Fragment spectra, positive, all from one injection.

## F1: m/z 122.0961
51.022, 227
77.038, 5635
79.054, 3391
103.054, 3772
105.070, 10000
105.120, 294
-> The ion is best explained as C8H12N+. Observed at 34 s.
Peak assignments: 105.070: C8H9+ | 79.054: C6H7+ | 77.038: C6H5+

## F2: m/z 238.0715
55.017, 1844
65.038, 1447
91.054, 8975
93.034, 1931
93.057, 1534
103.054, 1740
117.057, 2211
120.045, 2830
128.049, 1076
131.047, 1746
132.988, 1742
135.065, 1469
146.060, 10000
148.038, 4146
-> Likely formula C11H11NO5 ([M+H]+, ion C11H12NO5+). (p = 0.98). Observed at 40 s.
Peak assignments: 148.038: C8H6NO2+ | 146.060: C9H8NO+ | 128.049: C9H6N+ | 120.045: C7H6NO+ | 117.057: C8H7N+• | 103.054: C8H7+ | 93.034: C6H5O+ | 91.054: C7H7+ | 65.038: C5H5+ | 55.017: C3H3O+

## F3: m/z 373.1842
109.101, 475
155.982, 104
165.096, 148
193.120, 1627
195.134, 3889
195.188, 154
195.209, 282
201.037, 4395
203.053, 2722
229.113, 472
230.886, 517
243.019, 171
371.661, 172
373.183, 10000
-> Likely formula C16H30O8 ([M+Na]+, ion C16H30NaO8+). Class: Fatty Acyls. (p = 0.98). Observed at 43 s.
Peak assignments: 373.183: precursor | 203.053: C6H12NaO6+ | 201.037: C6H10NaO6+ | 195.134: C10H20NaO2+ | 193.120: C10H18NaO2+ | 109.101: C8H13+

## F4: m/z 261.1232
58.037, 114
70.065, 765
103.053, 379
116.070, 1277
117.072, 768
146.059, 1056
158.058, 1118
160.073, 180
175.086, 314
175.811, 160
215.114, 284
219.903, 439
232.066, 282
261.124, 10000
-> Likely formula C14H16N2O3 ([M+H]+, ion C14H17N2O3+). (p = 0.98). Observed at 53 s.
Peak assignments: 261.124: precursor | 175.086: C10H11N2O+ | 146.059: C9H8NO+ | 116.070: C5H10NO2+ | 103.053: C8H7+ | 70.065: C4H8N+

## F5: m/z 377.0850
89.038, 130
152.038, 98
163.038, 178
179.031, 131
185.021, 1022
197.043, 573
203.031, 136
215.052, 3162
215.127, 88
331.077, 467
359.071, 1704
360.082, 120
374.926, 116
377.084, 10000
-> [M+Na]+, C16H18O9, O=C(C=Cc1ccc(O)c(O)c1)OC1CC(O)(C(=O)O)CC(O)C1O, Chlorogenic Acid [level 2] No standard was run, so an isomer is possible. Belongs to Organooxygen compounds. Observed at 65 s.
Peak assignments: 377.084: precursor | 359.071: C16H16NaO8+ | 331.077: C15H16NaO7+ | 215.052: C7H12NaO6+ | 203.031: C9H8NaO4+ | 185.021: C9H6NaO3+ | 179.031: C7H8NaO4+

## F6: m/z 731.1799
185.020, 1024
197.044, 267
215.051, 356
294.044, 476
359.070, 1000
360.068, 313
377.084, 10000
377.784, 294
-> The ion is C32H36NaO18+. Class: Organooxygen compounds. (p = 0.98). Observed at 67 s.
Peak assignments: 185.020: C9H6NaO3+

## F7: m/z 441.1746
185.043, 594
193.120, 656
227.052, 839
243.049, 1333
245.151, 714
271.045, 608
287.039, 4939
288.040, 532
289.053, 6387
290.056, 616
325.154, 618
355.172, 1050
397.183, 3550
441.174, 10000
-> Likely formula C19H30O10 ([M+Na]+, ion C19H30NaO10+). (p = 0.94). Observed at 87 s.
Chance of each structure for C19H30O10 [M+Na]+: CC(C)C1=CC(OC2OC(COC(=O)CC(=O)O)C(O)C(O)C2O)C(C)(O)CC1, p=0.17 | C=CC(C)(O)CCC=C(C)COC1OC(COC(=O)CC(=O)O)C(O)C(O)C1O (in silico), p=0.05 | none of these, p=0.78
Peak assignments: 441.174: precursor | 397.183: C18H30NaO8+ | 355.172: C16H28NaO7+ | 271.045: C11H11O8+ | 245.151: C14H22NaO2+ | 243.049: C10H11O7+ | 227.052: C8H12NaO6+ | 185.043: C6H10NaO5+

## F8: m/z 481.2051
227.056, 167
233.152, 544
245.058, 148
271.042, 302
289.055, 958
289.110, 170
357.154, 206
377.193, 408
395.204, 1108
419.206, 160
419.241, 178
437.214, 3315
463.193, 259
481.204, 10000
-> Likely formula C22H34O10 ([M+Na]+, ion C22H34NaO10+). (p = 0.92). Observed at 92 s.
Chance of each structure for C22H34O10 [M+Na]+: CC1=CC(=O)CC(C)(C)C1CCC(C)OC1OC(COC(=O)CC(=O)O)C(O)C(O)C1O, p=0.12 | none of these, p=0.88
Peak assignments: 481.204: precursor | 463.193: C22H32NaO9+ | 437.214: C21H34NaO8+ | 419.206: C21H32NaO7+ | 395.204: C19H32NaO7+ | 289.055: C11H13O9+ | 271.042: C9H12NaO8+ | 227.056: C10H11O6+

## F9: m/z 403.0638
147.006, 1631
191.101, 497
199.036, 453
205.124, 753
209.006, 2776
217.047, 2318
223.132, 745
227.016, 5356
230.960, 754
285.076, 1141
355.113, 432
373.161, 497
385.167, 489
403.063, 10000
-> Likely formula C17H16O10 ([M+Na]+, ion C17H16NaO10+). (p = 0.92). Observed at 94 s.
Peak assignments: 403.063: precursor | 285.076: C16H13O5+ | 227.016: C7H8NaO7+ | 217.047: C10H10NaO4+ | 209.006: C7H6NaO6+ | 199.036: C10H8NaO3+ | 147.006: C6H4NaO3+

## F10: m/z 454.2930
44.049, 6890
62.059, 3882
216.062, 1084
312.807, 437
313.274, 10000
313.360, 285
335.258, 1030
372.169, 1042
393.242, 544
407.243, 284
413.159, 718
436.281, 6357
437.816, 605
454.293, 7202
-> [M+H]+ of LPE 16:0, C21H44NO7P (rule-based lipid annotation). The spectrum gives chain length, not branching or attachment site. Observed at 145 s.
Peak assignments: 454.293: precursor | 436.281: C21H43NO6P+ | 313.274: C19H37O3+ | 216.062: C5H15NO6P+ | 62.059: C2H8NO+ | 44.049: C2H6N+

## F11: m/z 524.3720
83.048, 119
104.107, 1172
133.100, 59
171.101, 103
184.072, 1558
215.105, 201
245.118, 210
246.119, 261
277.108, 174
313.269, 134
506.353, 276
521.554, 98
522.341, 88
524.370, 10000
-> Level 3: LPC 18:0 | C26H54NO7P | [M+H]+. The spectrum gives chain length, not branching or attachment site. Observed at 179 s.
Peak assignments: 524.370: precursor | 245.118: C15H17O3+ | 184.072: C5H15NO4P+ | 171.101: C9H15O3+ | 104.107: C5H14NO+

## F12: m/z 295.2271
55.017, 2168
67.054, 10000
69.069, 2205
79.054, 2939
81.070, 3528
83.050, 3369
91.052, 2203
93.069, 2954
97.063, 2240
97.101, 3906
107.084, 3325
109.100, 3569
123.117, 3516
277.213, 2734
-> Likely formula C18H30O3 ([M+H]+, ion C18H31O3+). (p = 0.82). Observed at 190 s.
Peak assignments: 123.117: C9H15+ | 109.100: C8H13+ | 97.101: C7H13+ | 93.069: C7H9+ | 83.050: C5H7O+ | 81.070: C6H9+ | 79.054: C6H7+ | 69.069: C5H9+ | 67.054: C5H7+ | 55.017: C3H3O+

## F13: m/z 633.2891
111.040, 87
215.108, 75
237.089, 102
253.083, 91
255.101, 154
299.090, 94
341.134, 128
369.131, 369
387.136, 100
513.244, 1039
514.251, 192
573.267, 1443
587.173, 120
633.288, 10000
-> Likely formula C31H46O12 ([M+Na]+, ion C31H46NaO12+). Class: Carboxylic acids and derivatives. (p = 0.95). Observed at 190 s.
Peak assignments: 633.288: precursor | 514.251: C27H39NaO8+• | 369.131: C19H22NaO6+ | 255.101: C16H15O3+ | 253.083: C14H14NaO3+

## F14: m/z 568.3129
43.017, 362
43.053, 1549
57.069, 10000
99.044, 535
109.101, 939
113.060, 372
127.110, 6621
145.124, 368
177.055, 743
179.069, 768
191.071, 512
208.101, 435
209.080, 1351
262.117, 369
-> Likely formula C29H42O10 ([M+NH4]+, ion C29H46NO10+). (p = 0.91). Observed at 268 s.
Chance of each structure for C29H42O10 [M+NH4]+: Neohelmanthicin B, CC=C(C)C(=O)OC(c1cc(OC)c2c(c1)OCO2)C(C)OC(=O)C(C)(O)C(C)OC(=O)CCCCCCC, p=0.35 | none of these, p=0.65
Peak assignments: 209.080: C11H13O4+ | 191.071: C11H11O3+ | 179.069: C10H11O3+ | 177.055: C10H9O3+ | 127.110: C8H15O+ | 109.101: C8H13+ | 99.044: C5H7O2+ | 57.069: C4H9+ | 43.053: C3H7+

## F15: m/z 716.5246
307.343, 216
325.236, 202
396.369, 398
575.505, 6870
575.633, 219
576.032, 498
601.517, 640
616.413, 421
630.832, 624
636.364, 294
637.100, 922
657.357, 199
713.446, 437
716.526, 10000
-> Fragments are those of a phosphatidylethanolamine. Mass fits PE 34:2, C39H74NO8P, as [M+H]+. Sum composition; the individual chains are not resolved. Observed at 328 s.
Peak assignments: 716.526: precursor | 575.505: C37H67O4+

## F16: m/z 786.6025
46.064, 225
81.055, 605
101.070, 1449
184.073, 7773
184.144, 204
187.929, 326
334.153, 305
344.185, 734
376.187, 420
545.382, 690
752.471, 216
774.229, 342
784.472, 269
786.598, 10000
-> PC 36:2, C44H84NO8P, [M+H]+; phosphatidylcholine by its class-specific fragments. Sum composition; the individual chains are not resolved. Observed at 330 s.
Peak assignments: 786.598: precursor | 376.187: C17H31NO6P+ | 184.073: C5H15NO4P+

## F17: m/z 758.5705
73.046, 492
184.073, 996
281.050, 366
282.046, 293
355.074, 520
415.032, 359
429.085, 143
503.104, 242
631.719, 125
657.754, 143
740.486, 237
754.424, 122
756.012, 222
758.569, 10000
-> Fragments are those of a phosphatidylcholine. Mass fits PC 34:2, C42H80NO8P, as [M+H]+. Only the total of carbons and double bonds is known. Observed at 376 s.
Peak assignments: 758.569: precursor | 184.073: C5H15NO4P+

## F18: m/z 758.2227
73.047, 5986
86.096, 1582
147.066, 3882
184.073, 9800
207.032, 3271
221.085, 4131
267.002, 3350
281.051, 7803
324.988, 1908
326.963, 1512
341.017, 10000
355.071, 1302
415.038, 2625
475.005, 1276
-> Unknown. Observed at 382 s.

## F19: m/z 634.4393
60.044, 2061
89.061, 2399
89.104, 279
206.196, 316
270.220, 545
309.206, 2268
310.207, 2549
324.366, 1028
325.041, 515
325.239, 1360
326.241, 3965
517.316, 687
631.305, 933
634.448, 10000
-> Not annotated. Observed at 393 s.

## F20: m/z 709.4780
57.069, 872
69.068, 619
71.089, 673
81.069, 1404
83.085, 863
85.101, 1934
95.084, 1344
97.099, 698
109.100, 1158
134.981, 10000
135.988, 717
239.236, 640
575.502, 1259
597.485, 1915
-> Likely formula C38H71O8P ([M+Na]+, ion C38H71NaO8P+). (p = 0.93). Observed at 586 s.
Chance of each structure for C38H71O8P [M+Na]+: CCCCCC=CCC=CCCCCCCCC(=O)OC(COC(=O)CCCCCCCCCCCCCCC)COP(=O)(O)OC, p=0.30 | CCCCCCC=CCC=CCCCCCCCC(=O)OC(COC(=O)CCCCCCCCCCCCCC)COP(=O)(O)OC, p=0.08 | CCCCC=CCC=CCCCCCCCC(=O)OC(COC(=O)CCCCCCCCCCCCCCCC)COP(=O)(O)OC, p=0.04 | CCCCCC=CCC=CCCCCCCCCCC(=O)OC(COC(=O)CCCCCCCCCCCCC)COP(=O)(O)OC, p=0.04 | CCCCCC=CCC=CCCCCCCCC(=O)OCC(COP(=O)(O)OC)OC(=O)CCCCCCCCCCCCCCC (in silico), p=0.03 | none of these, p=0.51
Peak assignments: 239.236: C16H31O+ | 134.981: CH5NaO4P+ | 109.100: C8H13+ | 85.101: C6H13+ | 83.085: C6H11+ | 81.069: C6H9+ | 57.069: C4H9+

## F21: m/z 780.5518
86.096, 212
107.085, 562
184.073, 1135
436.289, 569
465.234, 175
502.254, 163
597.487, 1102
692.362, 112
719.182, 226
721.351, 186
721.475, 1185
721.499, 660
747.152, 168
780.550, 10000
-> The ion is C42H80NNaO8P+. Class: Glycerophospholipids. (p = 0.92). Observed at 589 s.
Peak assignments: 780.550: precursor | 721.499: C39H73NNaO7P+• | 721.475: C39H71NaO8P+ | 465.234: C23H39NaO6P+ | 107.085: C8H11+ | 86.096: C5H12N+

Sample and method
Organism: Thapsia garganica
Preparation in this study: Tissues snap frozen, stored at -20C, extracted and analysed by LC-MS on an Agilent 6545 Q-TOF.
Dataset: Thapsia Chemical Defense
